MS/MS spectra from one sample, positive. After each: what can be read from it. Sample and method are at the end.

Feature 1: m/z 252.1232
strong (>30%): 196.0605 [C9H10NO4+ (C4H8 lost)] 224.0919 [C11H14NO4+ (C2H4 lost)] 252.1232 [precursor]
weak (<5%): 178.0501
Annotation: Ion formula C13H18NO4+; adduct and structure open. Class: Pyridines and derivatives. (p = 1.00). Observed at 548 s.

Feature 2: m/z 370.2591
strong (>30%): 173.1325 [C13H17+] 195.1016 [C11H15O3+] 209.1535 [C13H21O2+] 299.2005 [C20H27O2+ (H9NO3 lost)] 317.2112 [C20H29O3+ (2 H2O + NH3 lost)] 335.2217 [C20H31O4+ (H2O + NH3 lost)] 353.2325 [C20H33O5+ (NH3 lost)]
medium (5-30%): 95.0855 [C7H11+] 99.0440 [C5H7O2+] 107.0855 [C8H11+] 111.0804 [C7H11O+] 121.1012 125.0961 [C8H13O+] 133.1012 139.0754 [C8H11O2+] 161.1325 [C12H17+] 167.1067 191.1430 [C13H19O+]
Annotation: Ion C20H36NO5+, likely [M+NH4]+ of C20H32O5; structure open. (p = 0.99). Observed at 547 s.

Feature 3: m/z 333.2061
strong (>30%): 85.0650 [C5H9O+] 93.0700 [C7H9+] 95.0856 [C7H11+] 99.0442 [C5H7O2+] 107.0856 [C8H11+] 109.0649 [C7H9O+] 119.0856 [C9H11+] 121.1012 133.1013 135.0805 145.1014 [C11H13+] 149.0963 151.1119 [C10H15O+] 159.1169 [C12H15+] 167.1068 297.1852 [C20H25O2+ (2 H2O lost)] 315.1954 [C20H27O3+ (H2O lost)] 333.2060 [precursor]
Annotation: Ion formula C20H29O4+; adduct and structure open. (p = 1.00). Observed at 553 s.

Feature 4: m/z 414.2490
strong (>30%): 165.0912 183.1018 [C10H15O3+]
medium (5-30%): 85.0649 [C5H9O+] 93.0700 [C7H9+] 95.0492 [C6H7O+] 95.0856 [C7H11+] 97.0649 [C6H9O+] 99.0442 [C5H7O2+] 107.0856 [C8H11+] 109.0649 [C7H9O+] 111.0805 [C7H11O+] 123.0805 125.0598 137.0963 [C9H13O+] 167.1069 207.1018 [C12H15O3+] 347.1857 [C20H27O5+ (CH9NO2 lost)] 365.1960 [C20H29O6+ (CH7NO lost)]
Annotation: Ion C21H36NO7+, likely [M+NH4]+ of C21H32O7; structure open. (p = 0.87). Observed at 549 s.

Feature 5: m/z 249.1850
strong (>30%): 249.1850 [precursor]
medium (5-30%): 95.0867 107.0856 [C8H11+] 119.0856 [C9H11+] 121.1012 133.1012 147.1169 [C11H15+] 161.1326 [C12H17+ (C4H8O2 lost)] 163.1482 [C12H19+ (C4H6O2 lost)] 165.1274 [C11H17O+ (C5H8O lost)] 177.1639 [C13H21+ (C3H4O2 lost)] 189.1638 [C14H21+ (C2H4O2 lost)] 203.1795 [C15H23+ (CH2O2 lost)] 207.1745 [C14H23O+ (C2H2O lost)] 213.1637 [C16H21+ (2 H2O lost)] 221.1903 [C15H25O+ (CO lost)] 231.1389 231.1743 [C16H23O+ (H2O lost)]
Annotation: Ion formula C16H25O2+; adduct and structure open. (p = 1.00). Observed at 547 s.

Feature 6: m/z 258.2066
strong (>30%): 226.1803 [C13H24NO2+ (CH4O lost)]
medium (5-30%): 81.0700 [C6H9+] 83.0857 [C6H11+] 95.0856 [C7H11+] 97.1012 [C7H13+] 107.0856 [C8H11+] 121.1012 163.1482 [C12H19+ (C2H9NO3 lost)] 173.1326 [C13H17+ (CH11NO3 lost)] 180.1747 [C12H22N+ (C2H6O3 lost)] 181.1587 [C12H21O+ (C2H7NO2 lost)] 208.1696 [C13H22NO+ (CH6O2 lost)]
weak (<5%): 93.0699 97.0649 111.0805 131.0856 191.1431 198.1852 [C12H24NO+ (C2H4O2 lost)]
Annotation: Ion formula C14H28NO3+; adduct and structure open. Class: Fatty Acyls. (p = 1.00). Observed at 552 s.

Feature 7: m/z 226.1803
strong (>30%): 163.1483 [C12H19+ (CH5NO2 lost)] 180.1748 [C12H22N+ (CH2O2 lost)] 226.1803 [precursor]
medium (5-30%): 81.0701 [C6H9+] 83.0857 [C6H11+] 91.0543 [C7H7+] 93.0700 [C7H9+] 95.0856 [C7H11+] 97.0649 [C6H9O+] 97.1013 [C7H13+] 107.0856 [C8H11+] 111.0805 [C7H11O+] 121.1013 124.1122 [C8H14N+] 173.1327 [C13H17+ (2 H2O + NH3 lost)] 181.1588 [C12H21O+ (CH3NO lost)] 198.1853 208.1698 [C13H22NO+ (H2O lost)]
Annotation: Level 3: related to the [M+H-H2O]+ ion of Brassylic acid, O=C(O)CCCCCCCCCCCC(=O)O, with +HN -O (-0.9840 Da). 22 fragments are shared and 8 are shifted. Ion formula C13H24NO2+. Likely change: O replaced by NH (such as acid to amide). The formula is firmer than the structure. May be an in-source fragment of scan 6. Observed at 552 s.

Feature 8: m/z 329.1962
strong (>30%): 95.0856 [C7H11+] 97.0649 [C6H9O+] 111.0805 [C7H11O+] 139.0754 [C8H11O2+] 157.0861 [C8H13O3+] 297.1699 [C16H25O5+ (CH4O lost)]
medium (5-30%): 81.0701 [C6H9+] 83.0857 [C6H11+] 93.0700 [C7H9+] 101.0598 [C5H9O2+] 109.0649 [C7H9O+] 115.0754 [C6H11O2+] 121.0649 [C8H9O+] 127.0754 [C7H11O2+] 129.0547 [C6H9O3+] 141.0910 [C8H13O2+] 155.1432 [C10H19O+] 159.1018 [C8H15O3+]
Annotation: Ion formula C17H29O6+; adduct and structure open. (p = 0.99). Observed at 550 s.

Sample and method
Source given for the study: environmental samples
Mass spectrometer: Q Exactive
Preparation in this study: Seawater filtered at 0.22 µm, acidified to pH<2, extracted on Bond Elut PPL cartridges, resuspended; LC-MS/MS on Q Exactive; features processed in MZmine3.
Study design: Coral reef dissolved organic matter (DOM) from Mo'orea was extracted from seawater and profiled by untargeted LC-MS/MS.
Method: Q Exactive LC-MS/MS, PPL extract
Setting: coral reef, Mo'orea
Material: seawater DOM (PPL extract)
Dataset: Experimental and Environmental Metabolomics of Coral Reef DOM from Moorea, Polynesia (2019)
